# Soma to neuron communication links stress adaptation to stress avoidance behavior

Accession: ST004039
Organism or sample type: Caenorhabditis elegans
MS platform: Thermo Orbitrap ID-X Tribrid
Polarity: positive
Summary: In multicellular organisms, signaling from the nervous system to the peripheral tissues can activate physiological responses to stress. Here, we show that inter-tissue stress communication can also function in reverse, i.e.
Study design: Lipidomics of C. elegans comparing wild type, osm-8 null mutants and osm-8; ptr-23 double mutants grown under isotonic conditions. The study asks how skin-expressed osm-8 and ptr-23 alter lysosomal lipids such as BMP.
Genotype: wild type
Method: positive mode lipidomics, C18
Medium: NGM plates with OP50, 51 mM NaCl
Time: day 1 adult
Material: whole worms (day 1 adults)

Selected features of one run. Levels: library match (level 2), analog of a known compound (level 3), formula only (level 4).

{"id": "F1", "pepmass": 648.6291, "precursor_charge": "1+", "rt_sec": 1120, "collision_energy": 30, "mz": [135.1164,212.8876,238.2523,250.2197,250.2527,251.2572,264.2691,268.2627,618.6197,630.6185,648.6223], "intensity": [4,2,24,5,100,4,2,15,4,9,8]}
Ion C42H82NO3+, likely [M+H]+ of C42H81NO3; structure open. Likely class: Sphingolipids. (p = 0.99).
Annotated peaks: 238.2523 C16H32N+; 250.2527 C17H32N+; 268.2627 C17H34NO+; 630.6185 C42H80NO2+; 648.6223 C42H82NO3+ precursor

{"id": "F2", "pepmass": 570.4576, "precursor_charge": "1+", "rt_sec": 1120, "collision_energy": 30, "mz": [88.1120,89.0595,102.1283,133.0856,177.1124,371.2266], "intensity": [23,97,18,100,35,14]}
Composition C29H64NO9+; not identified further. Likely class: Organooxygen compounds. (p = 0.97).
Annotated peaks: 89.0595 C4H9O2+; 133.0856 C6H13O3+; 177.1124 C8H17O4+; 371.2266 C16H35O9+

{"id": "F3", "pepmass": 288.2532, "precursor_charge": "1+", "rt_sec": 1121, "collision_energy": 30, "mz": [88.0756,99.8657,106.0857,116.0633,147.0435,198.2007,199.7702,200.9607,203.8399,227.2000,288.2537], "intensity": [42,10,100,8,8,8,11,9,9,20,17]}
[M+H]+ of C16H33NO3: Lauryl diethanolamide, CCCCCCCCCCCC(=O)N(CCO)CCO, or an isomer much like it. Likely class: Fatty Acyls. (p = 0.96).
Annotated peaks: 88.0756 C4H10NO+; 106.0857 C4H12NO2+; 227.2000 C14H27O2+; 288.2537 C16H34NO3+ precursor
Chance of each structure for C16H33NO3 [M+H]+: Lauryl diethanolamide, CCCCCCCCCCCC(=O)N(CCO)CCO, p=0.15; something else, p=0.85

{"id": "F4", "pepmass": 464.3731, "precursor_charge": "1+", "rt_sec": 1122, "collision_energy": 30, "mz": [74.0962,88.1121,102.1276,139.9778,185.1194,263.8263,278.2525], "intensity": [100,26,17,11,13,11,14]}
Composition C28H50NO4+; not identified further. (p = 0.98).
Annotated peaks: 74.0962 C4H12N+; 88.1121 C5H14N+; 102.1276 C6H16N+; 185.1194 C13H15N+•

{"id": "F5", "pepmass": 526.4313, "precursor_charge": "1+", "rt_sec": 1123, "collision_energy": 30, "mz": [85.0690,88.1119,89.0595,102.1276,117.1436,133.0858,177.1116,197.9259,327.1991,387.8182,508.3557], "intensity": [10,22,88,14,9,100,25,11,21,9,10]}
Composition C27H60NO8+; not identified further. Likely class: Organooxygen compounds. (p = 0.94)

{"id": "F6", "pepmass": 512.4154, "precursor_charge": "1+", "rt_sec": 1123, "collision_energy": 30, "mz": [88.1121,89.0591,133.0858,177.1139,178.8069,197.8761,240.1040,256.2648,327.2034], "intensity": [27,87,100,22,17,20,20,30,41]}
Composition C26H58NO8+; not identified further. Likely class: Organooxygen compounds. (p = 0.99).
Annotated peaks: 89.0591 C4H9O2+; 133.0858 C6H13O3+; 177.1139 C11H15NO+•

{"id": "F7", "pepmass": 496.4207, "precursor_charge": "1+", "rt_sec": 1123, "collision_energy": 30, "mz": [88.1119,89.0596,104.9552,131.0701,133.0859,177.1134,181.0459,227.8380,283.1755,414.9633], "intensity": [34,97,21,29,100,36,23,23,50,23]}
Composition C26H58NO7+; not identified further. (p = 0.92).
Annotated peaks: 131.0701 C6H11O3+; 283.1755 C12H27O7+

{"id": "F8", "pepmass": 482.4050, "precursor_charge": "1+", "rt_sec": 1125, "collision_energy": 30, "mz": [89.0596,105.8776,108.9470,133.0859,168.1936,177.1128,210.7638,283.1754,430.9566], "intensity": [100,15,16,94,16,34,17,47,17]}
Ion C25H56NO7+, likely [M+NH4]+ of C25H52O7; structure open. Likely class: Organooxygen compounds. (p = 0.91).
Annotated peaks: 283.1754 C12H27O7+
Chance of each structure for C25H52O7 [M+NH4]+: CCCCCCCCCCCCCOCCOCCOCCOCCOCCOCCO, p=0.28; CCCCCCCCCCCC(C)OCCOCCOCCOCCOCCOCCO (in silico), p=0.06; something else, p=0.66

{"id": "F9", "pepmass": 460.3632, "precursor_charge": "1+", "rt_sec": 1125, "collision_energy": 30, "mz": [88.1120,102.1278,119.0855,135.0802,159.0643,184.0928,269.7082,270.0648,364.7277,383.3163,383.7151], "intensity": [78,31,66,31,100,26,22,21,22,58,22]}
Composition C25H50NO6+; not identified further. (p = 0.96).
Annotated peaks: 119.0855 C9H11+; 135.0802 C9H11O+; 159.0643 C7H11O4+

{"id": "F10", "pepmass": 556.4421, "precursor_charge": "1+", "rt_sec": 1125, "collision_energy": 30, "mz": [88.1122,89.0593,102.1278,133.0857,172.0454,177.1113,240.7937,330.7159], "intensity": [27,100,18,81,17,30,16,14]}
Composition C28H62NO9+; not identified further. Likely class: Organooxygen compounds. (p = 1.00).
Annotated peaks: 89.0593 C4H9O2+; 133.0857 C6H13O3+; 172.0454 C3H10NO7+; 177.1113 C8H17O4+

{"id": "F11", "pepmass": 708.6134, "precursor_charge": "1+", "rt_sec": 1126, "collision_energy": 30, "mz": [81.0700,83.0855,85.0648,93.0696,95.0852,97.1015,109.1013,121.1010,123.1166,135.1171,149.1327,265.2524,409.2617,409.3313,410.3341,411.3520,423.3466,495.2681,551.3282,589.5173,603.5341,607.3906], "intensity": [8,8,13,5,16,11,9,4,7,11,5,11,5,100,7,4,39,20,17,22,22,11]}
Ion formula probably C43H82NO6+.
Annotated peaks: 81.0700 C6H9+; 83.0855 C6H11+; 85.0648 C5H9O+; 93.0696 C7H9+; 95.0852 C7H11+; 97.1015 C7H13+; 109.1013 C8H13+; 121.1010 C9H13+; 123.1166 C9H15+; 135.1171 C10H15+; 149.1327 C11H17+; 265.2524 C18H33O+; 409.3313 C25H45O4+; 423.3466 C26H47O4+; 589.5173 C38H69O4+; 603.5341 C39H71O4+

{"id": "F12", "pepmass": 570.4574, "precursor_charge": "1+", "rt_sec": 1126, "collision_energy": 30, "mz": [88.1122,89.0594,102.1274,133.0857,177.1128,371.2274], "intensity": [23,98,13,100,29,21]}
Composition C29H64NO9+; not identified further. Likely class: Organooxygen compounds. (p = 0.97).
Annotated peaks: 89.0594 C4H9O2+; 133.0857 C6H13O3+; 177.1128 C8H17O4+; 371.2274 C16H35O9+

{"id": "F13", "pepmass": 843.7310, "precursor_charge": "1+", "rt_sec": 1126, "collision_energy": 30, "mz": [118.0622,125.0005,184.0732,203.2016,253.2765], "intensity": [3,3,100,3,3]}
SM 44:1;O2, C49H99N2O6P, [M+H]+; sphingomyelin by its class-specific fragments. Sum composition; the individual chains are not resolved.
Annotated peaks: 184.0732 C5H15NO4P+

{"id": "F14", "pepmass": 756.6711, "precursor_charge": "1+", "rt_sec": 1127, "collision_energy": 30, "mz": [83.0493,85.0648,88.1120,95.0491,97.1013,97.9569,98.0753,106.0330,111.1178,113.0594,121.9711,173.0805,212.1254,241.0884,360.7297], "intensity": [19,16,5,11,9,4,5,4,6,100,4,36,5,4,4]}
Ion formula probably C45H90NO7+. (p = 0.71).
Annotated peaks: 83.0493 C5H7O+; 85.0648 C5H9O+; 95.0491 C6H7O+; 97.1013 C7H13+; 113.0594 C6H9O2+; 173.0805 C8H13O4+

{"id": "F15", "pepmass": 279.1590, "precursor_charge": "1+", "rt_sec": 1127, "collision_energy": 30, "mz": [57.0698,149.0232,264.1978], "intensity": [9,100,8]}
Composition C16H23O4+; not identified further. Likely class: Benzene and substituted derivatives. (p = 1.00).
Annotated peaks: 57.0698 C4H9+; 149.0232 C8H5O3+
Chance of each structure for C16H22O4 [M+H]+: Dibutyl phthalate, CCCCOC(=O)c1ccccc1C(=O)OCCCC, p=0.32; Diisobutyl phthalate, CC(C)COC(=O)c1ccccc1C(=O)OCC(C)C, p=0.09; Octyl hydrogen phthalate, CCCCCCCCOC(=O)c1ccccc1C(=O)O, p=0.06; MEHP, CCCCC(CC)COC(=O)c1ccccc1C(=O)O, p=0.04; something else, p=0.49

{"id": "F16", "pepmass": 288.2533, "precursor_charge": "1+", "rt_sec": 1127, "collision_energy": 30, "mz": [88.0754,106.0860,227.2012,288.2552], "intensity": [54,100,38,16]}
[M+H]+ of C16H33NO3: Lauryl diethanolamide, CCCCCCCCCCCC(=O)N(CCO)CCO, or an isomer much like it. Likely class: Fatty Acyls. (p = 0.99).
Annotated peaks: 88.0754 C4H10NO+; 106.0860 C4H12NO2+; 288.2552 C16H34NO3+ precursor
Chance of each structure for C16H33NO3 [M+H]+: Lauryl diethanolamide, CCCCCCCCCCCC(=O)N(CCO)CCO, p=0.16; something else, p=0.84

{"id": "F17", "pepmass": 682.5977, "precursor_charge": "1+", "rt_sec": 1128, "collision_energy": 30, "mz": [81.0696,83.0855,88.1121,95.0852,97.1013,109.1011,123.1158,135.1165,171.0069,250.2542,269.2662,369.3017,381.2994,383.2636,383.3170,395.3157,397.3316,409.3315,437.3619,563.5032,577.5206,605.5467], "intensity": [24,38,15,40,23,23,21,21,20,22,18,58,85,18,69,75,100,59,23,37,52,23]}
Composition C41H80NO6+; not identified further. Likely class: Glycerolipids. (p = 0.97).
Annotated peaks: 81.0696 C6H9+; 83.0855 C6H11+; 95.0852 C7H11+; 97.1013 C7H13+; 109.1011 C8H13+; 123.1158 C9H15+; 135.1165 C10H15+; 369.3017 C25H39NO+•; 381.2994 C23H41O4+; 395.3157 C24H43O4+; 397.3316 C24H45O4+; 409.3315 C25H45O4+; 437.3619 C27H49O4+; 563.5032 C36H67O4+; 577.5206 C40H67NO+•

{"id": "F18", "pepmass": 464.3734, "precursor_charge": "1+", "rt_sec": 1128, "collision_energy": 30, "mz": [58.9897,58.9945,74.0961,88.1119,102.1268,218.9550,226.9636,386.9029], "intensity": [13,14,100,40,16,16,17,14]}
Composition C28H50NO4+; not identified further. (p = 0.98).
Annotated peaks: 74.0961 C4H12N+; 88.1119 C5H14N+; 102.1268 C6H16N+

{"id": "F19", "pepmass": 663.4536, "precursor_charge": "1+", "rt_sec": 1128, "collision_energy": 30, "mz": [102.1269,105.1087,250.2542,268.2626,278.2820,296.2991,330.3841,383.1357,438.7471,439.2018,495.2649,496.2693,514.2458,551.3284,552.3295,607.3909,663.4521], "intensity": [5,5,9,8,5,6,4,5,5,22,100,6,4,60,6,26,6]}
[M+H]+ of Tris(2,4-di-tert-butylphenyl)phosphate (C42H63O4P); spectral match. CC(C)(C)c1ccc(OP(=O)(Oc2ccc(C(C)(C)C)cc2C(C)(C)C)Oc2ccc(C(C)(C)C)cc2C(C)(C)C)c(C(C)(C)C)c1 Isomers are not excluded. (Organic acids and derivatives > Organic phosphoric acids and derivatives).
Annotated peaks: 439.2018 C26H32O4P+; 495.2649 C30H40O4P+; 551.3284 C34H48O4P+; 607.3909 C38H56O4P+; 663.4521 C42H64O4P+ precursor

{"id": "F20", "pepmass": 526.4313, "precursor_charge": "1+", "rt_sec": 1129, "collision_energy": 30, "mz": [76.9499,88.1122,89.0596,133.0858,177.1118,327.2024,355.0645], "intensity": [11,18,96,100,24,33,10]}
Ion C27H60NO8+, likely [M+NH4]+ of C27H56O8; structure open. Likely class: Organooxygen compounds. (p = 0.97).
Chance of each structure for C27H56O8 [M+NH4]+: CCCCCCCCCCCCCOCCOCCOCCOCCOCCOCCOCCO, p=0.19; CCCCCCCCCCCC(C)OCCOCCOCCOCCOCCOCCOCCO (in silico), p=0.10; something else, p=0.71

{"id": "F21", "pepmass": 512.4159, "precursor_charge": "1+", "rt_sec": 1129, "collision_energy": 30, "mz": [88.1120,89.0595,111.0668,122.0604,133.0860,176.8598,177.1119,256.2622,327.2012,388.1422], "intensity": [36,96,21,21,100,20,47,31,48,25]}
Composition C26H58NO8+; not identified further. Likely class: Organooxygen compounds. (p = 0.99).
Annotated peaks: 89.0595 C4H9O2+; 133.0860 C6H13O3+; 177.1119 C8H17O4+; 256.2622 C16H34NO+; 327.2012 C14H31O8+

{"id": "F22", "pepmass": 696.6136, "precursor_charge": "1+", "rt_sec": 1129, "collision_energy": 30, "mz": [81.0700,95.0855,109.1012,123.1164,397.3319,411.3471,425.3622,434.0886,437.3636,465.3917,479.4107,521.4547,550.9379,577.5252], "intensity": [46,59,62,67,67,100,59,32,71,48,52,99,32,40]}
Lipid: TG 39:1 (C42H78O6, [M+NH4]+).
Annotated peaks: 81.0700 C6H9+; 95.0855 C7H11+; 109.1012 C8H13+; 123.1164 C9H15+; 411.3471 C25H47O4+; 425.3622 C26H49O4+; 465.3917 C29H53O4+; 521.4547 C33H61O4+

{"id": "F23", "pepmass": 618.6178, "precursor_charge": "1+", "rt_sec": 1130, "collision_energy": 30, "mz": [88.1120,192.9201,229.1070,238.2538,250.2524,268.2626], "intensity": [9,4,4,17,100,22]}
[M+H-H2O]+ of Cer 41:1;O2, C41H81NO3. (p = 0.97).
Annotated peaks: 88.1120 C5H14N+; 250.2524 C17H32N+; 268.2626 C17H34NO+

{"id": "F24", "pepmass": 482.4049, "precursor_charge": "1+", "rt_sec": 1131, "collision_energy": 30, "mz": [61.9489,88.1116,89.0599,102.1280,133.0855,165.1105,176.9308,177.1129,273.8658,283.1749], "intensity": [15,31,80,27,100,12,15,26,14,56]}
Composition C25H56NO7+; not identified further. Likely class: Organooxygen compounds. (p = 0.98).
Annotated peaks: 283.1749 C12H27O7+

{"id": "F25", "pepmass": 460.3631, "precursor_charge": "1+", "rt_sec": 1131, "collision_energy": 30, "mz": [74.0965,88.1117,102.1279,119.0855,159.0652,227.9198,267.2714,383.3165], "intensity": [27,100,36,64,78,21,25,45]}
Composition C25H50NO6+; not identified further. (p = 0.96).
Annotated peaks: 119.0855 C9H11+; 159.0652 C7H11O4+
